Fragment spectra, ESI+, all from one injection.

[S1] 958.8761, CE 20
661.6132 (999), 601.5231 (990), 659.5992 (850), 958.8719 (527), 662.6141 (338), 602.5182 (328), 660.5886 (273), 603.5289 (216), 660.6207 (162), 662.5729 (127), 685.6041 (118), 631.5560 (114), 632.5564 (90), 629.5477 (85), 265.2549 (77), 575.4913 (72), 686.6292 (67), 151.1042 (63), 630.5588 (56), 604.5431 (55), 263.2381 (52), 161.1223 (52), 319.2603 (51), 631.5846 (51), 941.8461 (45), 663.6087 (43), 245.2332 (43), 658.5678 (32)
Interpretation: The ion is C61H116NO6+. Estimated probability 1.00. tR 10.3 min.
Peaks: 958.8719 C61H116NO6+ (precursor); 941.8461 C61H113O6+ loss of NH3; 686.6292 C41H84NO6+; 662.5729 C41H76NO5+; 661.6132 C43H81O4+; 660.5886 C42H78NO4+; 659.5992 C43H79O4+; 632.5564 C40H74NO4+; 631.5846 C38H79O6+; 629.5477 C41H73O4+; 602.5182 C38H68NO4+; 601.5231 C39H69O4+; 265.2549 C18H33O+; 263.2381 C18H31O+

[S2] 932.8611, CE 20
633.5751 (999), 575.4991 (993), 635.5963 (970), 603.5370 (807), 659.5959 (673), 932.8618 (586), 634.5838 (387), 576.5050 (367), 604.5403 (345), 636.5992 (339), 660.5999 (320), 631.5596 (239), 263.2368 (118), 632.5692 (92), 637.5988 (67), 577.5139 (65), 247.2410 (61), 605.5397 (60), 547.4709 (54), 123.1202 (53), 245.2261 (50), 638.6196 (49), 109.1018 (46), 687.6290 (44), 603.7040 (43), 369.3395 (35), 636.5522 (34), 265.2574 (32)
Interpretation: [M+NH4]+ of TG 56:2, C59H110O6 (rule-based lipid annotation). tR 10.3 min.
Peaks: 932.8618 C59H114NO6+ (precursor); 687.6290 C45H83O4+; 659.5959 C43H79O4+; 635.5963 C41H79O4+; 603.5370 C39H71O4+; 575.4991 C37H67O4+; 547.4709 C35H63O4+; 263.2368 C18H31O+; 247.2410 C18H31+; 245.2261 C18H29+; 109.1018 C8H13+

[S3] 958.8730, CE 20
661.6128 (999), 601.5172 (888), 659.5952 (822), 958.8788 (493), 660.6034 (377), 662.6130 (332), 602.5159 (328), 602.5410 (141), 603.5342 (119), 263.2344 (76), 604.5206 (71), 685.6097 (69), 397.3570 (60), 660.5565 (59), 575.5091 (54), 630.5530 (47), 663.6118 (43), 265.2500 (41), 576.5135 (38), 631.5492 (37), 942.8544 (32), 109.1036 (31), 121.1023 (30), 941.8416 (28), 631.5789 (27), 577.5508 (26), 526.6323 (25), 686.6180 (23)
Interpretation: The ion is C61H116NO6+. Estimated probability 1.00. tR 10.3 min.
Peaks: 958.8788 C61H116NO6+ (precursor); 685.6097 C45H81O4+; 662.6130 C42H80NO4+; 661.6128 C43H81O4+; 660.5565 C41H74NO5+; 659.5952 C43H79O4+; 603.5342 C39H71O4+; 602.5159 C38H68NO4+; 601.5172 C39H69O4+

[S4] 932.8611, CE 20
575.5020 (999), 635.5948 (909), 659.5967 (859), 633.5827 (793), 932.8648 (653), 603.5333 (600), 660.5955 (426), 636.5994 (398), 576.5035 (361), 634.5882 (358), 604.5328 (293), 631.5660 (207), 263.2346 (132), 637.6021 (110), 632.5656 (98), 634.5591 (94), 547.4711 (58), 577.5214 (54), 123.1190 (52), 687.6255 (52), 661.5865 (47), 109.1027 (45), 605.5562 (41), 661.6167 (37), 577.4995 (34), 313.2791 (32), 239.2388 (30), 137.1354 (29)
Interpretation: The ion is C59H114NO6+. Estimated probability 1.00. tR 10.3 min.
Peaks: 932.8648 C59H114NO6+ (precursor); 687.6255 C45H83O4+; 660.5955 C42H78NO4+; 659.5967 C43H79O4+; 635.5948 C41H79O4+; 633.5827 C41H77O4+; 632.5656 C40H74NO4+; 631.5660 C41H75O4+; 604.5328 C38H70NO4+; 603.5333 C39H71O4+; 577.5214 C37H69O4+; 575.5020 C37H67O4+; 547.4711 C35H63O4+

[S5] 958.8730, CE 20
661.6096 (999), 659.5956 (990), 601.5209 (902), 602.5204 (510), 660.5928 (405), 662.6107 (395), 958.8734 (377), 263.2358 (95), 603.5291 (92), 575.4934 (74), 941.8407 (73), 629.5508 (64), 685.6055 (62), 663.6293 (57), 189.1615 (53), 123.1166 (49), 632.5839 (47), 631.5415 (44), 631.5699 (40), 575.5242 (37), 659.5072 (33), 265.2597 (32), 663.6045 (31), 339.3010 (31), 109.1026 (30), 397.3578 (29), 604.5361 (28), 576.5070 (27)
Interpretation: The ion is C61H116NO6+. Estimated probability 1.00. tR 10.3 min.
Peaks: 958.8734 C61H116NO6+ (precursor); 663.6293 C43H83O4+; 661.6096 C43H81O4+; 660.5928 C42H78NO4+; 659.5956 C43H79O4+; 632.5839 C37H78NO6+; 631.5699 C41H75O4+; 629.5508 C41H73O4+; 601.5209 C39H69O4+; 263.2358 C18H31O+; 123.1166 C9H15+

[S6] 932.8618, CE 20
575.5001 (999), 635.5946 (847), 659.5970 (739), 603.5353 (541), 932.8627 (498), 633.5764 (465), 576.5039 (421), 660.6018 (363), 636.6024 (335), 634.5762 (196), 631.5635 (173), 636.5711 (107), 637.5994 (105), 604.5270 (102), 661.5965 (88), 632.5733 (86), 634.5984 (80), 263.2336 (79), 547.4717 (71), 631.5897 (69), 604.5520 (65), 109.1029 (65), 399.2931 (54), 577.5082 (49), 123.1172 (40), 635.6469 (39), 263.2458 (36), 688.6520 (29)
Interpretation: Level 3: TG 56:2 | C59H110O6 | [M+NH4]+. Sum composition; the individual chains are not resolved. tR 10.3 min.
Peaks: 932.8627 C59H114NO6+ (precursor); 659.5970 C43H79O4+; 635.5946 C41H79O4+; 634.5762 C40H76NO4+; 633.5764 C41H77O4+; 631.5897 C38H79O6+; 631.5635 C41H75O4+; 604.5520 C35H74NO6+; 604.5270 C38H70NO4+; 603.5353 C39H71O4+; 575.5001 C37H67O4+; 547.4717 C35H63O4+

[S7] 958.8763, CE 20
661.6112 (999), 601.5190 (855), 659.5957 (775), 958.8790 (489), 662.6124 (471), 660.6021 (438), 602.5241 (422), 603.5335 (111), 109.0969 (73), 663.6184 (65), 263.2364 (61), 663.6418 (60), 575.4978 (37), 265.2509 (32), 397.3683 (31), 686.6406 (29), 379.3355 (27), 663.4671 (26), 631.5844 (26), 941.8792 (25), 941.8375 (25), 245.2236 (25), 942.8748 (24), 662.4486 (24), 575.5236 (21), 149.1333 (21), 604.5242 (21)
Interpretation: The ion is C61H116NO6+. Estimated probability 1.00. tR 10.3 min.
Peaks: 958.8790 C61H116NO6+ (precursor); 661.6112 C43H81O4+; 659.5957 C43H79O4+; 603.5335 C39H71O4+; 601.5190 C39H69O4+; 263.2364 C18H31O+

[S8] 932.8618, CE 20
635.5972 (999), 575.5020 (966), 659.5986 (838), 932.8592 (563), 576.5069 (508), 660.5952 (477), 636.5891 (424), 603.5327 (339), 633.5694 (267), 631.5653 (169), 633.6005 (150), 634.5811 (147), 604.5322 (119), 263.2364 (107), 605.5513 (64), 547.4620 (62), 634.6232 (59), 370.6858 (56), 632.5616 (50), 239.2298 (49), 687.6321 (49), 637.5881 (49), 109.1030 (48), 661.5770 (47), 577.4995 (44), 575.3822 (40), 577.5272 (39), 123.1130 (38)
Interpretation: The ion is C59H114NO6+. Estimated probability 1.00. tR 10.3 min.
Peaks: 932.8592 C59H114NO6+ (precursor); 687.6321 C45H83O4+; 661.5770 C42H77O5+; 660.5952 C42H78NO4+; 659.5986 C43H79O4+; 636.5891 C40H78NO4+; 635.5972 C41H79O4+; 634.5811 C40H76NO4+; 632.5616 C40H74NO4+; 631.5653 C41H75O4+; 605.5513 C39H73O4+; 604.5322 C38H70NO4+; 603.5327 C39H71O4+; 575.5020 C37H67O4+; 263.2364 C18H31O+

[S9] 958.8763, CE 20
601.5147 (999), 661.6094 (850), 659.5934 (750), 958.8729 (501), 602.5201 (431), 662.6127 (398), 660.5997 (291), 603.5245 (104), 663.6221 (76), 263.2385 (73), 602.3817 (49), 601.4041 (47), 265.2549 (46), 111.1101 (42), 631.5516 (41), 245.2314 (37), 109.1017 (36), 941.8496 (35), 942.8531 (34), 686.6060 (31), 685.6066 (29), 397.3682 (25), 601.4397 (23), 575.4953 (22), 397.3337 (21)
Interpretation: The ion is C61H116NO6+. Class: Glycerolipids. Estimated probability 1.00. tR 10.3 min.
Peaks: 958.8729 C61H116NO6+ (precursor); 661.6094 C43H81O4+; 659.5934 C43H79O4+; 601.5147 C39H69O4+; 265.2549 C18H33O+; 263.2385 C18H31O+

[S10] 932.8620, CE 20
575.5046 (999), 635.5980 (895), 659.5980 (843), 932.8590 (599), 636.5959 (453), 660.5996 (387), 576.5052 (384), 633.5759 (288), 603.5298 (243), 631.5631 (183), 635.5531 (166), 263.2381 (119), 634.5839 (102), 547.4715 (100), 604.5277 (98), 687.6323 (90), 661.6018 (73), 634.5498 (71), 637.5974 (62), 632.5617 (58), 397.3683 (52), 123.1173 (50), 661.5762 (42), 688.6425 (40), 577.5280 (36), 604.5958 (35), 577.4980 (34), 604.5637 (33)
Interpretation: The ion is C59H114NO6+. Estimated probability 1.00. tR 10.3 min.
Peaks: 932.8590 C59H114NO6+ (precursor); 688.6425 C41H86NO6+; 687.6323 C45H83O4+; 661.5762 C42H77O5+; 659.5980 C43H79O4+; 636.5959 C40H78NO4+; 635.5980 C41H79O4+; 632.5617 C40H74NO4+; 631.5631 C41H75O4+; 604.5277 C38H70NO4+; 603.5298 C39H71O4+; 575.5046 C37H67O4+; 547.4715 C35H63O4+; 397.3683 C25H49O3+; 263.2381 C18H31O+; 123.1173 C9H15+

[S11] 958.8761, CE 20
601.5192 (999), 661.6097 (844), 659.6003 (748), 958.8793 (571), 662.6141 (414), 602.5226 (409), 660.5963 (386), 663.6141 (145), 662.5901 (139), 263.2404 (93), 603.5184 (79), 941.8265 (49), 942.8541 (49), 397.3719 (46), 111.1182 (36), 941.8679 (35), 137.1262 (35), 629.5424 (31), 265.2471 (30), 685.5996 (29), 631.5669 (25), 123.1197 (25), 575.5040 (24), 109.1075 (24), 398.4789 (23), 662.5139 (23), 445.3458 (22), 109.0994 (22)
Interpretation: The ion is C61H116NO6+. Estimated probability 1.00. tR 10.3 min.
Peaks: 958.8793 C61H116NO6+ (precursor); 942.8541 C60H112NO6+ loss of CH4; 661.6097 C43H81O4+; 660.5963 C42H78NO4+; 659.6003 C43H79O4+; 601.5192 C39H69O4+

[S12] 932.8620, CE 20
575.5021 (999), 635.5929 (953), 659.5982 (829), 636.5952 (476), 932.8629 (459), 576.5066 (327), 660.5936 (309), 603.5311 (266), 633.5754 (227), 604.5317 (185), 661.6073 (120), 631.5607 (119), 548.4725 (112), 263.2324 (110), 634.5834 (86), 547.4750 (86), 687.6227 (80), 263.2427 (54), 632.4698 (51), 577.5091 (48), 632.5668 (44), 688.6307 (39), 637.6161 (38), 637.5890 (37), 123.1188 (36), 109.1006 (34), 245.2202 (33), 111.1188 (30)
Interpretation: The ion is C59H114NO6+. Estimated probability 1.00. tR 10.3 min.
Peaks: 932.8629 C59H114NO6+ (precursor); 661.6073 C43H81O4+; 660.5936 C42H78NO4+; 659.5982 C43H79O4+; 635.5929 C41H79O4+; 631.5607 C41H75O4+; 604.5317 C38H70NO4+; 603.5311 C39H71O4+; 575.5021 C37H67O4+; 547.4750 C35H63O4+

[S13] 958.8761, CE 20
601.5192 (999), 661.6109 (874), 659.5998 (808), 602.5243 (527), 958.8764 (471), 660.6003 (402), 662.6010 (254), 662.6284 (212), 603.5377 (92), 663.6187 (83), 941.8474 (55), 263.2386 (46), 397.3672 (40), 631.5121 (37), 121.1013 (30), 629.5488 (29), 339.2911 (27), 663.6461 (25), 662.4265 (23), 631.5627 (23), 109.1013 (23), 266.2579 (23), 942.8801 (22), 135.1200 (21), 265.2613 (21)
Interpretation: triacylglycerol; TG 58:3; C61H112O6; [M+NH4]+. tR 10.3 min.
Peaks: 958.8764 C61H116NO6+ (precursor); 941.8474 C61H113O6+ loss of NH3; 661.6109 C43H81O4+; 659.5998 C43H79O4+; 603.5377 C39H71O4+; 601.5192 C39H69O4+; 263.2386 C18H31O+

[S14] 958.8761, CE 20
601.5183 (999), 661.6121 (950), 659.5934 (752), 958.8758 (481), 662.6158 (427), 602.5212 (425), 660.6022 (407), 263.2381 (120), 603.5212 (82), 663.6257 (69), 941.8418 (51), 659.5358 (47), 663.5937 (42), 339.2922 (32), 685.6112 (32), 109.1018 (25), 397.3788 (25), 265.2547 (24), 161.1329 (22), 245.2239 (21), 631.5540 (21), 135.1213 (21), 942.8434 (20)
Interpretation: Level 3: TG 58:3 | C61H112O6 | [M+NH4]+. Sum composition; the individual chains are not resolved. tR 10.3 min.
Peaks: 958.8758 C61H116NO6+ (precursor); 663.6257 C43H83O4+; 663.5937 C42H79O5+; 661.6121 C43H81O4+; 659.5934 C43H79O4+; 601.5183 C39H69O4+; 263.2381 C18H31O+

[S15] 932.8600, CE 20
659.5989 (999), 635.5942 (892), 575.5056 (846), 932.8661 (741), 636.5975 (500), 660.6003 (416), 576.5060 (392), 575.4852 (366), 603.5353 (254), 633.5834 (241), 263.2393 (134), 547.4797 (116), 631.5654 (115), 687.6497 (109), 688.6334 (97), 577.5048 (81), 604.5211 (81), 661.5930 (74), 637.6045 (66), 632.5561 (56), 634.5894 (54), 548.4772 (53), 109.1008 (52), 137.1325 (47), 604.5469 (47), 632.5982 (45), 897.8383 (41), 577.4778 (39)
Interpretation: The ion is C59H114NO6+. Estimated probability 1.00. tR 10.3 min.
Peaks: 932.8661 C59H114NO6+ (precursor); 687.6497 C42H87O6+; 659.5989 C43H79O4+; 636.5975 C40H78NO4+; 635.5942 C41H79O4+; 633.5834 C41H77O4+; 632.5982 C41H78NO3+; 632.5561 C40H74NO4+; 631.5654 C41H75O4+; 604.5469 C35H74NO6+; 603.5353 C39H71O4+; 575.5056 C37H67O4+; 137.1325 C10H17+; 109.1008 C8H13+

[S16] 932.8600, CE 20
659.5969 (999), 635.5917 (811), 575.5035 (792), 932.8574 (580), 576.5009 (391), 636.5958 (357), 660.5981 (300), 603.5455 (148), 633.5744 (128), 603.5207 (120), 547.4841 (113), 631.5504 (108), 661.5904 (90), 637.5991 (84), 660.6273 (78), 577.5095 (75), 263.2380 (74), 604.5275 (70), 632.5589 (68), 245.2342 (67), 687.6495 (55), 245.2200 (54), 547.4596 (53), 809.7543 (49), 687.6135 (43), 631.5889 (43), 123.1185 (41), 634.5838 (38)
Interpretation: The ion is C59H114NO6+. Estimated probability 1.00. tR 10.3 min.
Peaks: 932.8574 C59H114NO6+ (precursor); 809.7543 C51H101O6+; 687.6495 C42H87O6+; 660.6273 C43H82NO3+; 659.5969 C43H79O4+; 632.5589 C40H74NO4+; 631.5889 C38H79O6+; 604.5275 C38H70NO4+; 576.5009 C36H66NO4+; 575.5035 C37H67O4+; 263.2380 C18H31O+

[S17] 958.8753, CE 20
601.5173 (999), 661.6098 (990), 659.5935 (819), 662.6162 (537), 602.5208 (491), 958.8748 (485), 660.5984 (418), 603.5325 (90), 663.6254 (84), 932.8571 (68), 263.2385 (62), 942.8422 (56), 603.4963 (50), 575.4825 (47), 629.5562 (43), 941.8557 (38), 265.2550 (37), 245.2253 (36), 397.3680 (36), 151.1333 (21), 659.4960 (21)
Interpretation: Lipid: TG 58:3 (C61H112O6, [M+NH4]+). Only the total of carbons and double bonds is known. tR 10.4 min.
Peaks: 958.8748 C61H116NO6+ (precursor); 942.8422 C60H112NO6+ loss of CH4; 932.8571 C59H114NO6+ loss of C2H2; 663.6254 C43H83O4+; 661.6098 C43H81O4+; 659.5935 C43H79O4+; 603.5325 C39H71O4+; 603.4963 C38H67O5+; 601.5173 C39H69O4+; 263.2385 C18H31O+

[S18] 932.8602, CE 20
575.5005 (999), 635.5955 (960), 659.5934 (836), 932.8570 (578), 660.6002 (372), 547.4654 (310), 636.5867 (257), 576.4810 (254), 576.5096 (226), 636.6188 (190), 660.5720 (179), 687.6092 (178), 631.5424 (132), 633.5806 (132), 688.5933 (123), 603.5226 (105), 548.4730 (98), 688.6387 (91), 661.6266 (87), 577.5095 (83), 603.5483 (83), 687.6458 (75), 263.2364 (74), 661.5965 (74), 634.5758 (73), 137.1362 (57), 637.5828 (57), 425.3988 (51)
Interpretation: [M+NH4]+ of TG 56:2, C59H110O6 (rule-based lipid annotation). Only the total of carbons and double bonds is known. tR 10.4 min.
Peaks: 932.8570 C59H114NO6+ (precursor); 687.6458 C42H87O6+; 659.5934 C43H79O4+; 635.5955 C41H79O4+; 634.5758 C40H76NO4+; 633.5806 C41H77O4+; 575.5005 C37H67O4+; 425.3988 C27H53O3+; 263.2364 C18H31O+

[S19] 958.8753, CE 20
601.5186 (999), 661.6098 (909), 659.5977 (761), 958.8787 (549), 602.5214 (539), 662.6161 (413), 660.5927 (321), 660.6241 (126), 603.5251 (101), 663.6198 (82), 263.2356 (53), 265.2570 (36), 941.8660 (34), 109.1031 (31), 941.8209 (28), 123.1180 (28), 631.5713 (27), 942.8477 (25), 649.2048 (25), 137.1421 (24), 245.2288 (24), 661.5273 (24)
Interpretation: The ion is C61H116NO6+. Estimated probability 1.00. tR 10.4 min.
Peaks: 958.8787 C61H116NO6+ (precursor); 661.6098 C43H81O4+; 660.6241 C43H82NO3+; 660.5927 C42H78NO4+; 659.5977 C43H79O4+; 601.5186 C39H69O4+; 263.2356 C18H31O+

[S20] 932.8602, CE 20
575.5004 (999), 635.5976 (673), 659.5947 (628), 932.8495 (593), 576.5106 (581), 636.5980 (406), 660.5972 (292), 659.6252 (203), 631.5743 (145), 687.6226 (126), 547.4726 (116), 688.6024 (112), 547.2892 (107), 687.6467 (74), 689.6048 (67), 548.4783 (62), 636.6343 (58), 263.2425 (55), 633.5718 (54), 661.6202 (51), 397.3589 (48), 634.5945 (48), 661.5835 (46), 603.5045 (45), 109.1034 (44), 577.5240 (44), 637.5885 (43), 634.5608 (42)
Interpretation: The ion is C59H114NO6+. Class: Glycerolipids. Estimated probability 1.00. tR 10.4 min.
Peaks: 689.6048 C44H81O5+; 687.6467 C42H87O6+; 659.5947 C43H79O4+; 636.6343 C41H82NO3+; 636.5980 C40H78NO4+; 635.5976 C41H79O4+; 577.5240 C37H69O4+; 575.5004 C37H67O4+; 547.4726 C35H63O4+

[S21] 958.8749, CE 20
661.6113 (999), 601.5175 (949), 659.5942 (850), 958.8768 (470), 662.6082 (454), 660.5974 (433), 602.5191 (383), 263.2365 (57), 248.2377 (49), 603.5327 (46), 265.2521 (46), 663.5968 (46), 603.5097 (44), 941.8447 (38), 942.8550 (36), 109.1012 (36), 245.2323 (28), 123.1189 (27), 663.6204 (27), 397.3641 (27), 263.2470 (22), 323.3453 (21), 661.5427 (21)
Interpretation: The ion is C61H116NO6+. Class: Glycerolipids. Estimated probability 1.00. tR 10.4 min.
Peaks: 958.8768 C61H116NO6+ (precursor); 663.5968 C42H79O5+; 662.6082 C42H80NO4+; 661.6113 C43H81O4+; 660.5974 C42H78NO4+; 659.5942 C43H79O4+; 603.5327 C39H71O4+; 601.5175 C39H69O4+; 265.2521 C18H33O+; 263.2365 C18H31O+; 248.2377 C17H30N+

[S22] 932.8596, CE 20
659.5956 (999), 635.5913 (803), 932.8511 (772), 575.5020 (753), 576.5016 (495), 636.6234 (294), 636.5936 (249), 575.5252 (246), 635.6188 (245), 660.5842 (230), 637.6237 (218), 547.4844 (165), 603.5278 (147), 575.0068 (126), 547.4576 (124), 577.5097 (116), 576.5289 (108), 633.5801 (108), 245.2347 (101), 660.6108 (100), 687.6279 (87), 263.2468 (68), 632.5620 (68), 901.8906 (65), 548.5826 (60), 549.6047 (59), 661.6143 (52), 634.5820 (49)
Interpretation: The ion is best explained as C59H114NO6+. tR 10.4 min.
Peaks: 687.6279 C45H83O4+; 661.6143 C43H81O4+; 660.6108 C39H82NO6+; 659.5956 C43H79O4+; 633.5801 C41H77O4+; 632.5620 C40H74NO4+; 576.5016 C36H66NO4+; 575.5252 C34H71O6+; 575.5020 C37H67O4+

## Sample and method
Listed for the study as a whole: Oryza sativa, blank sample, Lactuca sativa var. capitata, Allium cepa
Instrument: Waters Xevo G2 Q-Tof
Sample metadata: cultivar: Gohyakumangoku; organism: Oryza sativa; tissue: caryopsis
Data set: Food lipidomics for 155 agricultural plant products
